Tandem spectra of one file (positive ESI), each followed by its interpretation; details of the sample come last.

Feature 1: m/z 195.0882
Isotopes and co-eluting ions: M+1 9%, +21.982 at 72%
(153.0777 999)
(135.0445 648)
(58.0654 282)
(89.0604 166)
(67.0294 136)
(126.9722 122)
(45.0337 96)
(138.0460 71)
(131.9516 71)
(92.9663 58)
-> The ion is C8H11N4O2+. Confidence 0.93. tR 5.1 min. Collision energy 30.
Peak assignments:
- m/z 153.0777 C6H9N4O+ (loss of C2H2O)
- m/z 67.0294 C3H3N2+
- m/z 58.0654 C3H8N+
- m/z 45.0337 C2H5O+

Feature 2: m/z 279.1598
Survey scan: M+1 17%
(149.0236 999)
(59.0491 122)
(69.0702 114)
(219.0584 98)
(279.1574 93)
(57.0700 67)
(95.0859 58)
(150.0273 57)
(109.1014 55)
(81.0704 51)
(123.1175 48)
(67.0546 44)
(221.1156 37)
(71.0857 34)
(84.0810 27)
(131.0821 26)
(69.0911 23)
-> Formula C16H22O4, ion [M+H]+. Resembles Dibutyl phthalate (CCCCOC(=O)c1ccccc1C(=O)OCCCC) but not peak for peak; possibly an isomer. Alternative with the same formula: Diisobutyl phthalate (CC(C)COC(=O)c1ccccc1C(=O)OCC(C)C). (Benzene and substituted derivatives). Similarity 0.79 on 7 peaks. tR 5.1 min. Collision energy 30.
Peak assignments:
- m/z 279.1574 C16H23O4+ (precursor)
- m/z 149.0236 C8H5O3+
- m/z 123.1175 C9H15+
- m/z 109.1014 C8H13+
- m/z 95.0859 C7H11+
- m/z 81.0704 C6H9+
- m/z 69.0702 C5H9+
- m/z 67.0546 C5H7+
- m/z 57.0700 C4H9+

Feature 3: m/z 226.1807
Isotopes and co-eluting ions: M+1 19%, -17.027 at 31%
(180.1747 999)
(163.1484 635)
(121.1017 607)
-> The ion is C13H24NO2+. Class: Carboxylic acids and derivatives. Confidence 0.99. tR 5.1 min. Collision energy 30.
Peak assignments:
- m/z 180.1747 C12H22N+ (loss of CH2O2)
- m/z 163.1484 C12H19+ (loss of CH5NO2)
- m/z 121.1017 C9H13+

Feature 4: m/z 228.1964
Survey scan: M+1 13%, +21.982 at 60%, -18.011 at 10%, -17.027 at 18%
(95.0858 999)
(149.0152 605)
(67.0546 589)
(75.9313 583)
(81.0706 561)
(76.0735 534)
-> The ion is C13H26NO2+. Confidence 1.00. tR 5.1 min. Collision energy 30.
Peak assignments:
- m/z 95.0858 C7H11+
- m/z 81.0706 C6H9+
- m/z 67.0546 C5H7+

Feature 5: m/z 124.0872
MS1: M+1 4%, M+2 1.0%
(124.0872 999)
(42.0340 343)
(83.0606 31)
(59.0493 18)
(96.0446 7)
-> C6H10N3+; most likely C6H9N3 as [M+H]+. No structure assigned. Confidence 0.92. tR 5.1 min. Collision energy 30.
Structure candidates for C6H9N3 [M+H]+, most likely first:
- 2,4,6-trimethyl-1,3,5-triazine, Cc1nc(C)nc(C)n1: 43%
- 3,3'-Iminobispropanenitrile, N#CCCNCCC#N: 10%
- 2,5-dimethylpyrimidin-4-amine, Cc1ncc(C)c(N)n1: 3%
- none of these: 44%
Peak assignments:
- m/z 124.0872 C6H10N3+ (precursor)
- m/z 83.0606 C4H7N2+ (loss of C2H3N)
- m/z 42.0340 C2H4N+ (loss of C4H6N2)

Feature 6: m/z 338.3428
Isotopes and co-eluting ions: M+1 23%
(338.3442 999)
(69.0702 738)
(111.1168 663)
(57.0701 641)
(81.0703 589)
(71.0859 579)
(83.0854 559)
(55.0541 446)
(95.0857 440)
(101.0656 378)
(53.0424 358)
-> The ion is C22H44NO+. Confidence 1.00. tR 5.1 min. Collision energy 30.
Peak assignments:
- m/z 338.3442 C22H44NO+ (precursor)
- m/z 111.1168 C8H15+
- m/z 95.0857 C7H11+
- m/z 83.0854 C6H11+
- m/z 81.0703 C6H9+
- m/z 71.0859 C5H11+
- m/z 69.0702 C5H9+
- m/z 57.0701 C4H9+
- m/z 55.0541 C4H7+

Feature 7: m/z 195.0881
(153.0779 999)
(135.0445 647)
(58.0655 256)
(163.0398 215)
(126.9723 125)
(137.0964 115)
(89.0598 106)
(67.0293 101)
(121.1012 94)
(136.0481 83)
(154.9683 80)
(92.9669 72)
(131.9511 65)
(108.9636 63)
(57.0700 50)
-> The ion is C8H11N4O2+. Confidence 0.93. tR 5.1 min. Collision energy 30.
Peak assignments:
- m/z 153.0779 C6H9N4O+ (loss of C2H2O)
- m/z 67.0293 C3H3N2+
- m/z 58.0655 C3H8N+
- m/z 57.0700 C4H9+

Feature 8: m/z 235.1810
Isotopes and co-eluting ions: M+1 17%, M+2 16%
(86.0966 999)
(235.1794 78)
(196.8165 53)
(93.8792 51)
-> C14H23N2O+; most likely C14H22N2O as [M+H]+. No structure assigned. Confidence 0.91. tR 5.2 min. Collision energy 30.
Peak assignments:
- m/z 235.1794 C14H23N2O+ (precursor)
- m/z 86.0966 C5H12N+

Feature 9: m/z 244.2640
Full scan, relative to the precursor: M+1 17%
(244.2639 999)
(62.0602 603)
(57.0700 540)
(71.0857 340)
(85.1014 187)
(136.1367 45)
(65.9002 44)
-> The ion is C15H34NO+. Confidence 1.00. tR 5.2 min. Collision energy 30.
Peak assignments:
- m/z 244.2639 C15H34NO+ (precursor)
- m/z 85.1014 C6H13+
- m/z 71.0857 C5H11+
- m/z 62.0602 C2H8NO+
- m/z 57.0700 C4H9+

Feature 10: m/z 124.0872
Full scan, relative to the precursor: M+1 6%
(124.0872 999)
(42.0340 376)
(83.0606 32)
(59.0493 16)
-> C6H10N3+; most likely C6H9N3 as [M+H]+. No structure assigned. Confidence 0.92. tR 5.2 min. Collision energy 30.
Structure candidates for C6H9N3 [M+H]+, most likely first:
- 2,4,6-trimethyl-1,3,5-triazine, Cc1nc(C)nc(C)n1: 43%
- 3,3'-Iminobispropanenitrile, N#CCCNCCC#N: 10%
- 2,5-dimethylpyrimidin-4-amine, Cc1ncc(C)c(N)n1: 3%
- none of these: 44%
Peak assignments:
- m/z 124.0872 C6H10N3+ (precursor)
- m/z 83.0606 C4H7N2+ (loss of C2H3N)
- m/z 42.0340 C2H4N+ (loss of C4H6N2)

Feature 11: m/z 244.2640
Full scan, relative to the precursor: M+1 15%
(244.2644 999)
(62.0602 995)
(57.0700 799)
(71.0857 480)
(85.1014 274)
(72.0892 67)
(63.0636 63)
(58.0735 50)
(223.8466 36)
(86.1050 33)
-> The ion is C15H34NO+. Confidence 1.00. tR 5.2 min. Collision energy 30.
Peak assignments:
- m/z 244.2644 C15H34NO+ (precursor)
- m/z 85.1014 C6H13+
- m/z 71.0857 C5H11+
- m/z 62.0602 C2H8NO+
- m/z 57.0700 C4H9+

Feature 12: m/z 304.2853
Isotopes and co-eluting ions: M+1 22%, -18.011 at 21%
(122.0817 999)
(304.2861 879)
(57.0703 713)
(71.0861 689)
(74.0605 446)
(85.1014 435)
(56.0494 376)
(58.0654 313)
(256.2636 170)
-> The ion is C17H38NO3+. Confidence 0.96. tR 5.2 min. Collision energy 30.
Peak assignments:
- m/z 304.2861 C17H38NO3+ (precursor)
- m/z 256.2636 C16H34NO+ (loss of CH4O2)
- m/z 122.0817 C4H12NO3+
- m/z 85.1014 C6H13+
- m/z 74.0605 C3H8NO+
- m/z 71.0861 C5H11+
- m/z 58.0654 C3H8N+
- m/z 57.0703 C4H9+
- m/z 56.0494 C3H6N+

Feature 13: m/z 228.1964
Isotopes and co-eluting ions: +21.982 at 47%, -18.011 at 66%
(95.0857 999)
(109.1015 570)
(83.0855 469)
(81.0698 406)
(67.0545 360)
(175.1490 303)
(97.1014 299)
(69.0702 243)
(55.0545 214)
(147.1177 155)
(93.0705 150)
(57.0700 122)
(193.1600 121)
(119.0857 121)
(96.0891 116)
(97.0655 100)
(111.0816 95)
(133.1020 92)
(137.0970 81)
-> The ion is C13H26NO2+. Confidence 1.00. tR 5.2 min. Collision energy 30.
Peak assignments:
- m/z 193.1600 C13H21O+ (loss of H2O + NH3)
- m/z 175.1490 C13H19+ (loss of 2 H2O + NH3)
- m/z 147.1177 C11H15+ (loss of C2H11NO2)
- m/z 133.1020 C10H13+ (loss of C3H13NO2)
- m/z 119.0857 C9H11+
- m/z 111.0816 C7H11O+
- m/z 109.1015 C8H13+
- m/z 97.1014 C7H13+
- m/z 97.0655 C6H9O+
- m/z 95.0857 C7H11+
- m/z 93.0705 C7H9+
- m/z 83.0855 C6H11+
- m/z 81.0698 C6H9+
- m/z 69.0702 C5H9+
- m/z 67.0545 C5H7+
- m/z 57.0700 C4H9+
- m/z 55.0545 C4H7+

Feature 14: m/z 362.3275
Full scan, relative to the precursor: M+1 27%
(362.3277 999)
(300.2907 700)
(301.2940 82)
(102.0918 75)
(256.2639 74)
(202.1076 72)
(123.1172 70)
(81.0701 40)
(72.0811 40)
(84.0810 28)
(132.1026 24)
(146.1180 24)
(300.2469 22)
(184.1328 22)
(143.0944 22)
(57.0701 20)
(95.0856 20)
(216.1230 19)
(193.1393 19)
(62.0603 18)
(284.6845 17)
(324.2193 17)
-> The ion is C20H44NO4+. Confidence 0.98. tR 5.2 min. Collision energy 30.
Structure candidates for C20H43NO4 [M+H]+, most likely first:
- CCCCCCCCCCCCN(CCOCCO)CCOCCO: 13%
- none of these: 87%
Peak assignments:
- m/z 362.3277 C20H44NO4+ (precursor)
- m/z 300.2907 C18H38NO2+ (loss of C2H6O2)
- m/z 256.2639 C16H34NO+
- m/z 123.1172 C9H15+
- m/z 102.0918 C5H12NO+
- m/z 84.0810 C5H10N+
- m/z 81.0701 C6H9+
- m/z 72.0811 C4H10N+

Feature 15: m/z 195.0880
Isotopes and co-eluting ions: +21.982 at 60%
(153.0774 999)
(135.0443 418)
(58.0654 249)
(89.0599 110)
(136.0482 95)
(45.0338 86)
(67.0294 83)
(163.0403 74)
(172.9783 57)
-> The ion is C8H11N4O2+. Confidence 0.93. tR 5.2 min. Collision energy 30.
Peak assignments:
- m/z 153.0774 C6H9N4O+ (loss of C2H2O)
- m/z 67.0294 C3H3N2+
- m/z 58.0654 C3H8N+
- m/z 45.0338 C2H5O+

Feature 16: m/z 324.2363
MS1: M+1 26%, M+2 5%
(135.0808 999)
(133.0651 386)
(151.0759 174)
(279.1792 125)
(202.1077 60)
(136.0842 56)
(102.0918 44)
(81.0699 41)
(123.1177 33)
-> Best formula C19H33NOS as [M+H]+; not identified further. tR 5.2 min. Collision energy 30.
Peak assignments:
- m/z 279.1792 C17H27OS+ (loss of C2H7N)
- m/z 135.0808 C9H11O+
- m/z 133.0651 C9H9O+
- m/z 102.0918 C5H12NO+
- m/z 81.0699 C6H9+

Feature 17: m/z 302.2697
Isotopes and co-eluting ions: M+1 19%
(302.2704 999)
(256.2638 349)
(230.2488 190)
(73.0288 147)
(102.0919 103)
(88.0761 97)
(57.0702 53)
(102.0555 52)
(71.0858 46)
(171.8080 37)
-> C17H36NO3+; most likely C17H35NO3 as [M+H]+. No structure assigned. Confidence 0.74. tR 5.3 min. Collision energy 30.
Peak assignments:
- m/z 302.2704 C17H36NO3+ (precursor)
- m/z 256.2638 C16H34NO+ (loss of CH2O2)
- m/z 230.2488 C14H32NO+ (loss of C3H4O2)
- m/z 102.0919 C5H12NO+
- m/z 102.0555 C4H8NO2+
- m/z 88.0761 C4H10NO+
- m/z 73.0288 C3H5O2+
- m/z 71.0858 C5H11+
- m/z 57.0702 C4H9+

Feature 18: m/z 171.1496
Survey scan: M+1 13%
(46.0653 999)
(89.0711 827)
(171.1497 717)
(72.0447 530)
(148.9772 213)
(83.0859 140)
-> 3-Cyclohexyl-1,1-dimethylurea, CN(C)C(=O)NC1CCCCC1; C9H18N2O, [M+H]+. No standard was run. Class: Organic carbonic acids and derivatives. Confidence 0.90. tR 5.3 min. Collision energy 30.
Structure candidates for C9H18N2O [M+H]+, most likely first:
- 3-Cyclohexyl-1,1-dimethylurea, CN(C)C(=O)NC1CCCCC1: 90%
- none of these: 10%
Peak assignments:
- m/z 171.1497 C9H19N2O+ (precursor)
- m/z 89.0711 C3H9N2O+ (loss of C6H10)
- m/z 83.0859 C6H11+ (loss of C3H8N2O)
- m/z 72.0447 C3H6NO+ (loss of C6H13N)
- m/z 46.0653 C2H8N+

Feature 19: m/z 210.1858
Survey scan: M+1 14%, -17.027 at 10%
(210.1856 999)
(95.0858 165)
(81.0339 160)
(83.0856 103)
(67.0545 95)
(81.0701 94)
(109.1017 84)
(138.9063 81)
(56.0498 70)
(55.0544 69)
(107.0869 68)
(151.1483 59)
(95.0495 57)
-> The ion is C13H24NO+. Confidence 1.00. tR 5.3 min. Collision energy 30.
Peak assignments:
- m/z 210.1856 C13H24NO+ (precursor)
- m/z 151.1483 C11H19+ (loss of C2H5NO)
- m/z 109.1017 C8H13+
- m/z 95.0858 C7H11+
- m/z 95.0495 C6H7O+
- m/z 83.0856 C6H11+
- m/z 81.0701 C6H9+
- m/z 81.0339 C5H5O+
- m/z 67.0545 C5H7+
- m/z 56.0498 C3H6N+
- m/z 55.0544 C4H7+

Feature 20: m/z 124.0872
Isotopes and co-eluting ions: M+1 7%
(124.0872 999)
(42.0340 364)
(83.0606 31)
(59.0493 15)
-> The ion is C6H10N3+. Confidence 0.98. tR 5.3 min. Collision energy 30.
Peak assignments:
- m/z 124.0872 C6H10N3+ (precursor)
- m/z 83.0606 C4H7N2+ (loss of C2H3N)
- m/z 42.0340 C2H4N+ (loss of C4H6N2)

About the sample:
Acquired on: Thermo Orbitrap Exploris 120
Study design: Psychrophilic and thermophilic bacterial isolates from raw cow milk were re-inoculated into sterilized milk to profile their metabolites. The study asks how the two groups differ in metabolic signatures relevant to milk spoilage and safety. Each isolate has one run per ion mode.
Sample metadata: treatment: thermophilic isolate inoculated, 55 C for 48 hours; group: thermophile; method: positive ion mode; strain: isolate GR1; material: sterilized milk culture
Title: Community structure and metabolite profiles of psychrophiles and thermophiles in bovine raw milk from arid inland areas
